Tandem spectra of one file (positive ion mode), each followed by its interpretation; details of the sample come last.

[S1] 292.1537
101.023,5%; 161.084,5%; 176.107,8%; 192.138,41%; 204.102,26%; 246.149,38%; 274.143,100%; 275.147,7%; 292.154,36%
Ion C16H22NO4+, likely [M+H]+ of C16H21NO4; structure open. tR 302 s.
Fragment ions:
101.023 C4H5O3+
176.107 C11H14NO+
192.138 C12H18NO+
204.102 C12H14NO2+ (C4H8O2 lost)
246.149 C15H20NO2+ (CH2O2 lost)
274.143 C16H20NO3+ (H2O lost)
292.154 precursor

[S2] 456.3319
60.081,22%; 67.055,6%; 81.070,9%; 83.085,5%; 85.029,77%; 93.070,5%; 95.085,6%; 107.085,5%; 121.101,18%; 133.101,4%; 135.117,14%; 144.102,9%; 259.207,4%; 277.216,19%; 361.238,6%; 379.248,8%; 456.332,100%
acylcarnitine; CAR 18:2;O2; C25H45NO6; [M+H]+. tR 312 s.
Fragment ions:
60.081 C3H10N+
67.055 C5H7+
81.070 C6H9+
83.085 C6H11+
85.029 C4H5O2+
93.070 C7H9+
95.085 C7H11+
107.085 C8H11+
121.101 C9H13+
133.101 C10H13+
135.117 C10H15+
144.102 C7H14NO2+
277.216 C18H29O2+
361.238 C22H33O4+ (C3H13NO2 lost)
379.248 C22H35O5+ (C3H11NO lost)
456.332 precursor

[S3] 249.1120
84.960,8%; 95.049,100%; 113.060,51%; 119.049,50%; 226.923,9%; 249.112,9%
Composition C14H17O4+; not identified further. tR 319 s.
Fragment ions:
95.049 C6H7O+
113.060 C6H9O2+
119.049 C8H7O+
249.112 precursor
Candidates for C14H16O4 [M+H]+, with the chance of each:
Cc1ccc(C(=O)OC2COC3CCOC32)cc1 (in silico) (0.14)
something else (0.86)

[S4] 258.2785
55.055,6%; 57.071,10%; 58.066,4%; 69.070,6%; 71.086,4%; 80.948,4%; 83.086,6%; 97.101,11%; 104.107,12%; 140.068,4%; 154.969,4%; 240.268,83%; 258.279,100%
Ion C16H36NO+, likely [M+H]+ of C16H35NO; structure open. tR 320 s.
Fragment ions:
55.055 C4H7+
57.071 C4H9+
58.066 C3H8N+
69.070 C5H9+
71.086 C5H11+
83.086 C6H11+
97.101 C7H13+
104.107 C5H14NO+
240.268 C16H34N+ (H2O lost)
258.279 precursor
Candidates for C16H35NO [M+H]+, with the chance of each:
1-aminohexadecan-2-ol, CCCCCCCCCCCCCCC(O)CN (0.22)
CCCCCCCCCCCCC(O)CCCN (in silico) (0.03)
something else (0.75)

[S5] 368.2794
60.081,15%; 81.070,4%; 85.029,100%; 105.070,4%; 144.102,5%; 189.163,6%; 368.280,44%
Composition C21H38NO4+; not identified further. tR 320 s.
Fragment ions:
60.081 C3H10N+
81.070 C6H9+
85.029 C4H5O2+
105.070 C8H9+
144.102 C7H14NO2+
189.163 C14H21+
368.280 precursor

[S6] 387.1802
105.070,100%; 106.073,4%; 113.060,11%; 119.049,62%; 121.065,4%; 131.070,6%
Composition C22H27O6+; not identified further. Class: Benzene and substituted derivatives. tR 322 s.
Fragment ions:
105.070 C8H9+
113.060 C6H9O2+
119.049 C8H7O+
121.065 C8H9O+
131.070 C6H11O3+

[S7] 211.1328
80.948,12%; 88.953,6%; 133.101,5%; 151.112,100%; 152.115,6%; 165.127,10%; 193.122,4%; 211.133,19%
Composition C12H19O3+; not identified further. tR 325 s.
Fragment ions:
133.101 C10H13+ (C2H6O3 lost)
151.112 C10H15O+ (C2H4O2 lost)
165.127 C11H17O+ (CH2O2 lost)
193.122 C12H17O2+ (H2O lost)
211.133 precursor

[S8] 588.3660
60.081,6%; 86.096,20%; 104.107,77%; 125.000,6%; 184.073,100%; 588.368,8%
[M+H]+ of PC 22:3, C30H54NO8P. tR 329 s.
Fragment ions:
60.081 C3H10N+
86.096 C5H12N+
104.107 C5H14NO+
125.000 C2H6O4P+
184.073 C5H15NO4P+
588.368 precursor

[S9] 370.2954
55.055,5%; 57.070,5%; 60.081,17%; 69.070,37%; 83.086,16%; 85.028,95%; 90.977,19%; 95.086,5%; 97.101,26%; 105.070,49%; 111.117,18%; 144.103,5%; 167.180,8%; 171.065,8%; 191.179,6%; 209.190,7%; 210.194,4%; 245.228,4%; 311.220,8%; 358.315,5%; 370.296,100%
Composition C21H40NO4+; not identified further. tR 331 s.
Fragment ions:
55.055 C4H7+
57.070 C4H9+
60.081 C3H10N+
69.070 C5H9+
83.086 C6H11+
85.028 C4H5O2+
95.086 C7H11+
97.101 C7H13+
105.070 C8H9+
111.117 C8H15+
144.103 C7H14NO2+
167.180 C12H23+
171.065 C8H11O4+
191.179 C14H23+
209.190 C14H25O+
370.296 precursor

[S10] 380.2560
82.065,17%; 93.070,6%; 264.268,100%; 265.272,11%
C18H38NO5P, seen as [M+H]+: SPBP 18:1;O2. tR 335 s.
Fragment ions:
82.065 C5H8N+
93.070 C7H9+

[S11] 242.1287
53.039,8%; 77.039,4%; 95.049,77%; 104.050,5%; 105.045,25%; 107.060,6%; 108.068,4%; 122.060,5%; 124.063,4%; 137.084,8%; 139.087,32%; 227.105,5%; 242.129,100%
Ion C14H16N3O+, likely [M+H]+ of C14H15N3O; structure open. tR 336 s.
Fragment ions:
53.039 C4H5+
77.039 C6H5+
95.049 C6H7O+
104.050 C7H6N+
105.045 C6H5N2+
107.060 C6H7N2+
122.060 C7H8NO+
137.084 C8H11NO+•
139.087 C7H11N2O+
242.129 precursor
Candidates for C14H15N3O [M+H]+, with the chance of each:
2-methoxy-5-methyl-4-phenyldiazenylaniline, COc1cc(N=Nc2ccccc2)c(C)cc1N (0.46)
5-methoxy-2-methyl-4-phenyldiazenylaniline, COc1cc(N)c(C)cc1N=Nc1ccccc1 (0.09)
5-methoxy-2-methyl-3-phenyldiazenylaniline, COc1cc(N)c(C)c(N=Nc2ccccc2)c1 (0.04)
something else (0.41)

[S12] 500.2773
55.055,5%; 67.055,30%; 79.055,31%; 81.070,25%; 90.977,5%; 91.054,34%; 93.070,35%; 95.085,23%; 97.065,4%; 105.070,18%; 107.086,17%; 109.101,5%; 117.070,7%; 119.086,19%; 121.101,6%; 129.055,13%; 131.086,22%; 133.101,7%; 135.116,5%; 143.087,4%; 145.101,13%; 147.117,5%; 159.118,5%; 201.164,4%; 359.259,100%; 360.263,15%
[M+H]+ of LPE 20:5, C25H42NO7P (rule-based lipid annotation). tR 340 s.
Fragment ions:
55.055 C4H7+
67.055 C5H7+
79.055 C6H7+
81.070 C6H9+
91.054 C7H7+
93.070 C7H9+
95.085 C7H11+
97.065 C6H9O+
105.070 C8H9+
107.086 C8H11+
109.101 C8H13+
117.070 C9H9+
119.086 C9H11+
121.101 C9H13+
129.055 C6H9O3+
131.086 C10H11+
133.101 C10H13+
135.116 C10H15+
143.087 C11H11+
145.101 C11H13+
147.117 C11H15+
159.118 C12H15+
201.164 C15H21+
359.259 C23H35O3+

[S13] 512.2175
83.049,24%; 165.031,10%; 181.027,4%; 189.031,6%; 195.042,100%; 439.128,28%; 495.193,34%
Formula only (level 4): ion C21H40NO9P2+; adduct uncertain. tR 340 s.
Fragment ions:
83.049 C5H7O+
165.031 C5H10O4P+
181.027 C5H10O5P+
189.031 C7H10O4P+
195.042 C6H12O5P+
439.128 C17H29O9P2+ (C4H11N lost)
495.193 C21H37O9P2+ (NH3 lost)

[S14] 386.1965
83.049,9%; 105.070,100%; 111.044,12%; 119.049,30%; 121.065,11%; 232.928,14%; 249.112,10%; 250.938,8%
Ion C22H28NO5+, likely [M+NH4]+ of C22H24O5; structure open. tR 340 s.
Fragment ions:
83.049 C5H7O+
105.070 C8H9+
111.044 C6H7O2+
119.049 C8H7O+
121.065 C8H9O+
249.112 C14H17O4+

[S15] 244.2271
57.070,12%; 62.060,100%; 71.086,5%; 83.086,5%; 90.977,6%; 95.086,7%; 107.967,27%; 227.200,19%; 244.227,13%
Level 3: NAE 12:0 | C14H29NO2 | [M+H]+. The spectrum gives chain length, not branching or attachment site. tR 342 s.
Fragment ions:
57.070 C4H9+
62.060 C2H8NO+
71.086 C5H11+
83.086 C6H11+
95.086 C7H11+
227.200 C14H27O2+ (NH3 lost)
244.227 precursor

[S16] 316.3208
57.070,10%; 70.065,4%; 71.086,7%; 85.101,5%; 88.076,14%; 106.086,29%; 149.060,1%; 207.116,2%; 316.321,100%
Composition C19H42NO2+; not identified further. tR 342 s.
Fragment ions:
57.070 C4H9+
71.086 C5H11+
85.101 C6H13+
316.321 precursor

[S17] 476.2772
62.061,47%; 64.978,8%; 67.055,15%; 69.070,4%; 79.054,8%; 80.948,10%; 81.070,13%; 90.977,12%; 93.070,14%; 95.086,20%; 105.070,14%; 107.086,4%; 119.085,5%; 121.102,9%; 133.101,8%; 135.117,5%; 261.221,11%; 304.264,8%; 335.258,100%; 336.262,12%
lysophosphatidylethanolamine; LPE 18:3; C23H42NO7P; [M+H]+. tR 343 s.
Fragment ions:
62.061 C2H8NO+
67.055 C5H7+
69.070 C5H9+
79.054 C6H7+
81.070 C6H9+
93.070 C7H9+
95.086 C7H11+
105.070 C8H9+
107.086 C8H11+
119.085 C9H11+
121.102 C9H13+
133.101 C10H13+
135.117 C10H15+
261.221 C18H29O+
304.264 C20H34NO+
335.258 C21H35O3+

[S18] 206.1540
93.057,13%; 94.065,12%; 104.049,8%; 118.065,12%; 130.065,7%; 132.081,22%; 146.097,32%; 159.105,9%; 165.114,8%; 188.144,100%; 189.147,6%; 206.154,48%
Ion C13H20NO+, likely [M+H]+ of C13H19NO; structure open. tR 343 s.
Fragment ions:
93.057 C6H7N+•
94.065 C6H8N+
104.049 C7H6N+
118.065 C8H8N+ (C5H12O lost)
132.081 C9H10N+ (C4H10O lost)
146.097 C10H12N+ (C3H8O lost)
188.144 C13H18N+ (H2O lost)
206.154 precursor

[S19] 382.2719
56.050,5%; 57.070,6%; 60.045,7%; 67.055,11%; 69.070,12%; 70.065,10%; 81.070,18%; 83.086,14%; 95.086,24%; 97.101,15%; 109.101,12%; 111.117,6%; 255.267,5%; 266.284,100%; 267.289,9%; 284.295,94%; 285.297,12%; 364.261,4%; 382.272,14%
C18H40NO5P, [M+H]+: SPBP 18:0;O2 or an isomer (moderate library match). tR 344 s.
Fragment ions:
60.045 C2H6NO+
81.070 C6H9+
95.086 C7H11+
111.117 C8H15+
284.295 C18H38NO+ (H3PO4 lost)
364.261 C18H39NO4P+ (H2O lost)
382.272 precursor

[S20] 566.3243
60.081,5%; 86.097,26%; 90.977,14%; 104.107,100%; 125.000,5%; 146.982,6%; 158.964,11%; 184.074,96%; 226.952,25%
Composition C28H50NNaO7P+; not identified further. tR 352 s.
Fragment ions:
60.081 C3H10N+
86.097 C5H12N+
104.107 C5H14NO+
146.982 C2H5NaO4P+

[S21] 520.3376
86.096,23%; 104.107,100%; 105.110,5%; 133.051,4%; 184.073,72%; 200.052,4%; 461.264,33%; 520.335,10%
Ion C26H51NO7P+, likely [M+H]+ of C26H50NO7P; structure open. tR 352 s.
Fragment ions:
86.096 C5H12N+
104.107 C5H14NO+
184.073 C5H15NO4P+
520.335 precursor

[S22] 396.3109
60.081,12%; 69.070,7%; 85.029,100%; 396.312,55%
Composition C23H42NO4+; not identified further. tR 353 s.
Fragment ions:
60.081 C3H10N+
69.070 C5H9+
85.029 C4H5O2+
396.312 precursor
